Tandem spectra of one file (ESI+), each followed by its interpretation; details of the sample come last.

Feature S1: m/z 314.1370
data = [(103.055, 26), (117.034, 88, "C8H5O+ (C10H15NO3 lost)"), (121.065, 300, "C8H9O+ (*CCc1ccc(O)cc1)"), (122.071, 26), (145.028, 358, "C9H5O2+ (C9H15NO2 lost)"), (146.032, 62), (149.060, 56), (177.054, 1000, "C10H9O3+ feruloyl acylium"), (178.057, 207), (314.137, 147, "C18H20NO4+ (precursor)")]
ID: [M+H]+ of feruloyltyramine (C18H19NO4); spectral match. COc1cc(C=CC(=O)NCCc2ccc(O)cc2)ccc1O No standard was run, so an isomer is possible. (Phenols). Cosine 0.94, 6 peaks. RT = 203 s

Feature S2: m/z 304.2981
data = [(91.056, 122), (212.237, 516, "C14H30N+ (C7H8 lost)"), (213.239, 98), (304.298, 1000, "C21H38N+ (precursor)")]
ID: Benzododecinium, CCCCCCCCCCCC[N+](C)(C)Cc1ccccc1 or a close isomer (C21H38N, [M]+). Likely class: Benzene and substituted derivatives. Confidence 0.97. RT = 337 s.
Chance of each structure for C21H38N [M]+: 0.97 Benzododecinium, CCCCCCCCCCCC[N+](C)(C)Cc1ccccc1 | 0.03 not listed

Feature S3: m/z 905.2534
data = [(115.043, 33), (303.048, 1000, "C15H11O7+"), (304.052, 227), (305.052, 66), (435.088, 30), (465.104, 181, "C21H21O12+"), (466.103, 112), (627.158, 37)]
ID: Likely formula C38H48O25 ([M+H]+, ion C38H49O25+). Likely class: Flavonoids. Confidence 0.97. RT = 130 s

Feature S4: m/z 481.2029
data = [(233.149, 90, "C13H22NaO2+"), (234.155, 68), (271.038, 60), (289.052, 58, "C9H14NaO9+ (C13H20O lost)"), (303.050, 53), (395.203, 256, "C19H32NaO7+ (C3H2O3 lost)"), (396.203, 85), (419.202, 91, "C21H32NaO7+ (CH2O3 lost)"), (435.197, 100, "C21H32NaO8+ (CH2O2 lost)"), (437.212, 526, "C21H34NaO8+ (CO2 lost)"), (438.218, 162), (479.190, 199), (481.203, 1000, "C22H34NaO10+ (precursor)")]
ID: Likely formula C22H34O10 ([M+Na]+, ion C22H34NaO10+). Confidence 0.94. RT = 199 s

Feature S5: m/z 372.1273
data = [(117.033, 56, "C8H5O+"), (124.991, 67), (135.044, 202, "C8H7O2+"), (145.029, 147, "C9H5O2+"), (163.038, 1000, "C9H7O3+"), (164.040, 85), (178.054, 66), (187.029, 54), (194.999, 43), (213.007, 103), (231.017, 47), (237.003, 58), (249.029, 42), (255.018, 108), (273.027, 82), (341.057, 44), (361.041, 69)]
ID: Likely formula C16H18O9 ([M+NH4]+, ion C16H22NO9+). Likely class: Cinnamic acids and derivatives. Confidence 0.96. RT = 125 s.
Chance of each structure for C16H18O9 [M+NH4]+: 0.10 Chlorogenic Acid, O=C(C=Cc1ccc(O)c(O)c1)OC1CC(O)(C(=O)O)CC(O)C1O | 0.90 not listed

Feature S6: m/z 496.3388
data = [(104.109, 219), (105.110, 17), (125.001, 34), (166.062, 15), (184.073, 1000, "C5H15NO4P+"), (185.075, 43), (258.110, 27), (313.273, 56, "C19H37O3+ (C5H14NO4P lost)"), (478.329, 57, "C24H49NO6P+ (H2O lost)"), (479.331, 15), (480.327, 11), (496.338, 250, "C24H51NO7P+ (precursor)")]
ID: Composition C24H51NO7P+; not identified further. Likely class: Glycerophospholipids. Confidence 0.99. RT = 349 s

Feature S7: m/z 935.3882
data = [(133.102, 40, "C10H13+"), (163.073, 31), (167.069, 24), (177.051, 39), (191.141, 45, "C11H20NaO+"), (207.064, 39), (211.166, 24), (231.135, 53, "C13H20NaO2+"), (245.065, 25), (271.043, 44), (287.053, 61), (289.049, 78), (393.188, 79), (417.182, 38), (435.197, 315), (436.199, 69), (437.209, 90), (451.162, 28), (479.188, 1000), (480.191, 236), (481.201, 244), (482.207, 67)]
ID: Composition C44H64NaO20+; not identified further. Confidence 0.96. RT = 197 s

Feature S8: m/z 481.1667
data = [(147.044, 28, "C9H7O2+"), (289.053, 107, "C9H14NaO9+ (C12H16O2 lost)"), (317.075, 45), (349.122, 53), (440.131, 34), (481.165, 1000, "C21H30NaO11+ (precursor)")]
ID: Likely formula C21H30O11 ([M+Na]+, ion C21H30NaO11+). Confidence 0.92. RT = 183 s

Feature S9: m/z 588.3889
data = [(134.098, 120), (136.112, 282, "C9H14N+"), (147.117, 55, "C11H15+"), (161.132, 96, "C12H17+"), (177.054, 85, "C10H9O3+"), (191.145, 52), (255.209, 326, "C19H27+"), (273.220, 92, "C19H29O+"), (416.350, 70), (435.274, 77, "C25H39O6+ (C9H15NO lost)"), (568.359, 55), (570.378, 834, "C34H52NO6+ (H2O lost)"), (571.382, 299), (572.392, 138), (586.371, 59), (588.388, 1000, "C34H54NO7+ (precursor)")]
ID: Level 4: C34H54NO7+. RT = 198 s

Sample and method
Source: Solanum lycopersicum
Acquired on: maXis
Study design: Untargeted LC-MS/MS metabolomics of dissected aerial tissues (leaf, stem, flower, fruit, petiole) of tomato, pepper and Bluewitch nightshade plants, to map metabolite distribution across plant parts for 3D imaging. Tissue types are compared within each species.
Method: maXis QTOF, C18, positive mode
Material: petiole
Title: 3D Nightshade MaXis
Keywords: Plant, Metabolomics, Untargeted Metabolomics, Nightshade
